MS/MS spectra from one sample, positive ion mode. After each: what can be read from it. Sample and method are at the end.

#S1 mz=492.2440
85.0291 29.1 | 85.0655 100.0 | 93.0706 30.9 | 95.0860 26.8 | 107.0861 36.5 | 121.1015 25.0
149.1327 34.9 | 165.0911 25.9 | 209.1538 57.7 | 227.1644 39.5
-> C22H38NO11+; most likely C22H34O11 as [M+NH4]+. No structure assigned. Energy setting: 27.5.
Peak formulas, by exact mass: 85.0291 = C4H5O2+; 85.0655 = C5H9O+; 93.0706 = C7H9+; 95.0860 = C7H11+; 107.0861 = C8H11+; 121.1015 = C9H13+; 149.1327 = C11H17+; 165.0911 = C10H13O2+; 209.1538 = C13H21O2+; 227.1644 = C13H23O3+

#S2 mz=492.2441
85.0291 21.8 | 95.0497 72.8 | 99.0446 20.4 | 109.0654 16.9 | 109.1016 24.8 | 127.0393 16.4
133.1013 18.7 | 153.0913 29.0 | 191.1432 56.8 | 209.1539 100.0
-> C22H38NO11+; most likely C22H34O11 as [M+NH4]+. No structure assigned. Energy setting: 27.5.
Peak formulas, by exact mass: 85.0291 = C4H5O2+; 95.0497 = C6H7O+; 99.0446 = C5H7O2+; 109.0654 = C7H9O+; 109.1016 = C8H13+; 127.0393 = C6H7O3+; 133.1013 = C10H13+; 153.0913 = C9H13O2+; 191.1432 = C13H19O+; 209.1539 = C13H21O2+

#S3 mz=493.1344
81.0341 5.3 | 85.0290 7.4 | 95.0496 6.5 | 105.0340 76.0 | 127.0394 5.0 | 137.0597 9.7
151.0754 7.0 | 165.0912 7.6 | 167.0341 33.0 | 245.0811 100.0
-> Composition C23H25O12+; not identified further. Energy setting: 27.5.
Peak formulas, by exact mass: 81.0341 = C5H5O+; 85.0290 = C4H5O2+; 95.0496 = C6H7O+; 105.0340 = C7H5O+; 127.0394 = C6H7O3+; 137.0597 = C8H9O2+; 151.0754 = C9H11O2+; 165.0912 = C10H13O2+; 167.0341 = C8H7O4+; 245.0811 = C14H13O4+

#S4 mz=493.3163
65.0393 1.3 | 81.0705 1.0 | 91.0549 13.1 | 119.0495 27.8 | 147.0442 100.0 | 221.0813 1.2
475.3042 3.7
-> Composition C28H45O7+; not identified further. Class: Cinnamic acids and derivatives. Energy setting: 27.5.
Peak formulas, by exact mass: 91.0549 = C7H7+; 119.0495 = C8H7O+; 147.0442 = C9H7O2+

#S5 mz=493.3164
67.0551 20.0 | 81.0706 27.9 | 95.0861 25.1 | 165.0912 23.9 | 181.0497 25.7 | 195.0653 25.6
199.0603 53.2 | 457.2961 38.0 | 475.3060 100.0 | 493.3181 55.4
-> Best ion formula, uncertain: C28H45O7+. Energy setting: 27.5.
Peak formulas, by exact mass: 67.0551 = C5H7+; 81.0706 = C6H9+; 95.0861 = C7H11+; 165.0912 = C10H13O2+; 181.0497 = C9H9O4+; 195.0653 = C10H11O4+; 199.0603 = C9H11O5+; 457.2961 = C28H41O5+ (2 H2O lost); 475.3060 = C28H43O6+ (H2O lost); 493.3181 = C28H45O7+ (precursor)

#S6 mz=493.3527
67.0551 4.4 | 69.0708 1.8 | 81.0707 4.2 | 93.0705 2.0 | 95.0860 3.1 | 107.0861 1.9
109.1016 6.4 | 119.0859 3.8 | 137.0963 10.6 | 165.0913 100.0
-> Composition C29H49O6+; not identified further. Class: Prenol lipids. Energy setting: 27.5.
Peak formulas, by exact mass: 67.0551 = C5H7+; 81.0707 = C6H9+; 109.1016 = C8H13+; 137.0963 = C9H13O+; 165.0913 = C10H13O2+

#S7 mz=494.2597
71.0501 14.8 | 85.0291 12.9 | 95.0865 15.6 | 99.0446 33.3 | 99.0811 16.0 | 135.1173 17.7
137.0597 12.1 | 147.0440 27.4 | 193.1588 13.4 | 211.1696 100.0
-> C22H40NO11+; most likely C22H36O11 as [M+NH4]+. No structure assigned. Energy setting: 27.5.
Peak formulas, by exact mass: 71.0501 = C4H7O+; 85.0291 = C4H5O2+; 95.0865 = C7H11+; 99.0446 = C5H7O2+; 99.0811 = C6H11O+; 135.1173 = C10H15+; 137.0597 = C8H9O2+; 147.0440 = C9H7O2+; 193.1588 = C13H21O+; 211.1696 = C13H23O2+

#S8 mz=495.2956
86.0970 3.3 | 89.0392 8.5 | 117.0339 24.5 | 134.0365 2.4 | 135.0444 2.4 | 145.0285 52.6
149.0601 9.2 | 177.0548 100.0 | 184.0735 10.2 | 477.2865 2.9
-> Precursor ion composition C27H43O8+; no structure assigned. Energy setting: 27.5.
Peak formulas, by exact mass: 89.0392 = C7H5+; 117.0339 = C8H5O+; 145.0285 = C9H5O2+; 149.0601 = C9H9O2+; 177.0548 = C10H9O3+; 184.0735 = C9H12O4+•

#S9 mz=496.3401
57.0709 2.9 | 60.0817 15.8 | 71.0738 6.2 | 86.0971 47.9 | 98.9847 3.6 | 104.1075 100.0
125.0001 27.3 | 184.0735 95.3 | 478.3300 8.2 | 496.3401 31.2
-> Lipid: LPC 16:0 (C24H50NO7P, [M+H]+). Branching and the place of the chain on the backbone are not determined. Energy setting: 27.5.
Peak formulas, by exact mass: 60.0817 = C3H10N+; 86.0971 = C5H12N+; 104.1075 = C5H14NO+; 125.0001 = C2H6O4P+; 184.0735 = C5H15NO4P+; 478.3300 = C24H49NO6P+ (H2O lost); 496.3401 = C24H51NO7P+ (precursor)

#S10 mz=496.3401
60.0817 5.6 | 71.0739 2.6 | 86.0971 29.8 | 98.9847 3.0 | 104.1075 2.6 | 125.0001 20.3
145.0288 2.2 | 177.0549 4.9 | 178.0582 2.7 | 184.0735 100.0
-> Level 3: LPC 16:0 | C24H50NO7P | [M+H]+. Energy setting: 27.5.
Peak formulas, by exact mass: 60.0817 = C3H10N+; 86.0971 = C5H12N+; 125.0001 = C2H6O4P+; 177.0549 = C10H9O3+; 184.0735 = C5H15NO4P+

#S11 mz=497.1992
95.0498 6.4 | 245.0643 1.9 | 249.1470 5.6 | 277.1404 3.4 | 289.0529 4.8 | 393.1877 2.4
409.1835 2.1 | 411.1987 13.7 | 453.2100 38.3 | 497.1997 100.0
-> C22H34NaO11+; most likely C22H34O11 as [M+Na]+. No structure assigned. Energy setting: 27.5.
Peak formulas, by exact mass: 95.0498 = C6H7O+; 245.0643 = C8H14NaO7+; 249.1470 = C13H22NaO3+; 289.0529 = C9H14NaO9+; 409.1835 = C19H30NaO8+ (C3H4O3 lost); 453.2100 = C21H34NaO9+ (CO2 lost); 497.1997 = C22H34NaO11+ (precursor)

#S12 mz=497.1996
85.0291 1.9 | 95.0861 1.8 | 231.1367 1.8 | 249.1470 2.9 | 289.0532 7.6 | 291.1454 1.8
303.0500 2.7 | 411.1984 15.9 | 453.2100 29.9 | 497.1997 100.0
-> C22H34NaO11+; most likely C22H34O11 as [M+Na]+. No structure assigned. Energy setting: 27.5.
Peak formulas, by exact mass: 85.0291 = C4H5O2+; 95.0861 = C7H11+; 231.1367 = C13H20NaO2+; 249.1470 = C13H22NaO3+; 289.0532 = C9H14NaO9+; 291.1454 = C13H23O7+; 453.2100 = C21H34NaO9+ (CO2 lost); 497.1997 = C22H34NaO11+ (precursor)

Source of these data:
Source given for the study: Nephrolepis auriculata
MS platform: Q Exactive
Title: Reference metabolome of Nephrolepis auriculata, several tissues, redundant spectra removed
